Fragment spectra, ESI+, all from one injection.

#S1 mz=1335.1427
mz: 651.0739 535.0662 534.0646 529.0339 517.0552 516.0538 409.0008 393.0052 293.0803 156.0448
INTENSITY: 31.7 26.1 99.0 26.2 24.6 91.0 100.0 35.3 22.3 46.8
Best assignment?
No confident match or formula. Elutes at 1.9 min.

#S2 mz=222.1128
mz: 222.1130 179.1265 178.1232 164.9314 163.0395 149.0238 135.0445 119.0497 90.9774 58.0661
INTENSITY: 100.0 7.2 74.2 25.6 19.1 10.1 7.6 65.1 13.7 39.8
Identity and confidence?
The ion is C12H16NO3+. Elutes at 1.9 min.
Peak assignments: 222.1130 C12H16NO3+ (precursor) | 178.1232 C11H16NO+ (CO2 lost) | 163.0395 C9H7O3+ (C3H9N lost) | 149.0238 C8H5O3+ (C4H11N lost) | 135.0445 C8H7O2+ (C4H9NO lost) | 119.0497 C8H7O+ | 58.0661 C3H8N+
Candidates for C12H16NO3 [M]+, with the chance of each: C[N+](C)(C)CC(=O)c1ccc(C(=O)O)cc1 (in silico): 0.09 | C[N+](C)(C)C(C(=O)O)C(=O)c1ccccc1 (in silico): 0.07 | none of these: 0.84

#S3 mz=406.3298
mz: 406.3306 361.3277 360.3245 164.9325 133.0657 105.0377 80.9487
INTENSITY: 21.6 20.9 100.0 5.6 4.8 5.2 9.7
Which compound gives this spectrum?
The ion is C23H45NNaO3+. Another ion of the same compound would help confirm this. Elutes at 2.0 min.
Peak assignments: 406.3306 C23H45NNaO3+ (precursor) | 360.3245 C22H43NNaO+ (CH2O2 lost) | 133.0657 C9H9O+

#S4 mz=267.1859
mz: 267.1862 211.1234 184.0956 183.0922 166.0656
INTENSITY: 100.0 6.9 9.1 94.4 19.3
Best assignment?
The ion is C18H23N2+. Elutes at 2.0 min.
Peak assignments: 267.1862 C18H23N2+ (precursor) | 211.1234 C14H15N2+ (C4H8 lost) | 183.0922 C12H11N2+ (C6H12 lost) | 166.0656 C12H8N+
Candidates for C18H22N2 [M+H]+, with the chance of each: CC(C)CC(C)N=C1C=CC(=Nc2ccccc2)C=C1: 0.30 | CCC(C)C(C)N=C1C=CC(=Nc2ccccc2)C=C1: 0.04 | none of these: 0.66

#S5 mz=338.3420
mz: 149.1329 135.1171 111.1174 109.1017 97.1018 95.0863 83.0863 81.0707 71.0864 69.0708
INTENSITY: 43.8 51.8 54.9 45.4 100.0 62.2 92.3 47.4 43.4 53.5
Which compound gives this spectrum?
FA 22:1 amide, C22H43NO, [M+H]+ (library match). Elutes at 2.0 min.
Peak assignments: 149.1329 C11H17+ | 135.1171 C10H15+ | 111.1174 C8H15+ | 109.1017 C8H13+ | 97.1018 C7H13+ | 95.0863 C7H11+ | 83.0863 C6H11+ | 81.0707 C6H9+ | 71.0864 C5H11+ | 69.0708 C5H9+

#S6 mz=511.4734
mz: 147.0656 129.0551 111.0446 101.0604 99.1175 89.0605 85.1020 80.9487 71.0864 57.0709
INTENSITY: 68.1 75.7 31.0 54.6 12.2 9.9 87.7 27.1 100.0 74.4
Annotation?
The ion is C32H63O4+. Elutes at 2.1 min.
Peak assignments: 147.0656 C6H11O4+ | 129.0551 C6H9O3+ | 111.0446 C6H7O2+ | 101.0604 C5H9O2+ | 99.1175 C7H15+ | 85.1020 C6H13+ | 71.0864 C5H11+ | 57.0709 C4H9+

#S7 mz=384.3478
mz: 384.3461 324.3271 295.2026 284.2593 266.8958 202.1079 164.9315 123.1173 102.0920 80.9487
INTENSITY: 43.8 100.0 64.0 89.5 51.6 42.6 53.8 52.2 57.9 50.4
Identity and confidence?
The ion is C23H46NO3+. Elutes at 2.1 min.
Peak assignments: 384.3461 C23H46NO3+ (precursor) | 324.3271 C21H42NO+ (C2H4O2 lost) | 284.2593 C17H34NO2+ | 102.0920 C5H12NO+

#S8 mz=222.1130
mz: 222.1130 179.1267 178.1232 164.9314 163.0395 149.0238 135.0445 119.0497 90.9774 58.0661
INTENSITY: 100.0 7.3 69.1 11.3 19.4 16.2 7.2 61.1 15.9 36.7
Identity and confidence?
The ion is C12H16NO3+. Elutes at 2.1 min.
Peak assignments: 222.1130 C12H16NO3+ (precursor) | 178.1232 C11H16NO+ (CO2 lost) | 163.0395 C9H7O3+ (C3H9N lost) | 149.0238 C8H5O3+ (C4H11N lost) | 135.0445 C8H7O2+ (C4H9NO lost) | 119.0497 C8H7O+ | 58.0661 C3H8N+
Candidates for C12H16NO3 [M]+, with the chance of each: C[N+](C)(C)CC(=O)c1ccc(C(=O)O)cc1 (in silico): 0.09 | C[N+](C)(C)C(C(=O)O)C(=O)c1ccccc1 (in silico): 0.07 | none of these: 0.84

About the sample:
Species: Mus musculus
Acquired on: Q Exactive Plus
Treatment: untreated control
Strain: Neuro-2a
Material: cells
Dose: 0
Study: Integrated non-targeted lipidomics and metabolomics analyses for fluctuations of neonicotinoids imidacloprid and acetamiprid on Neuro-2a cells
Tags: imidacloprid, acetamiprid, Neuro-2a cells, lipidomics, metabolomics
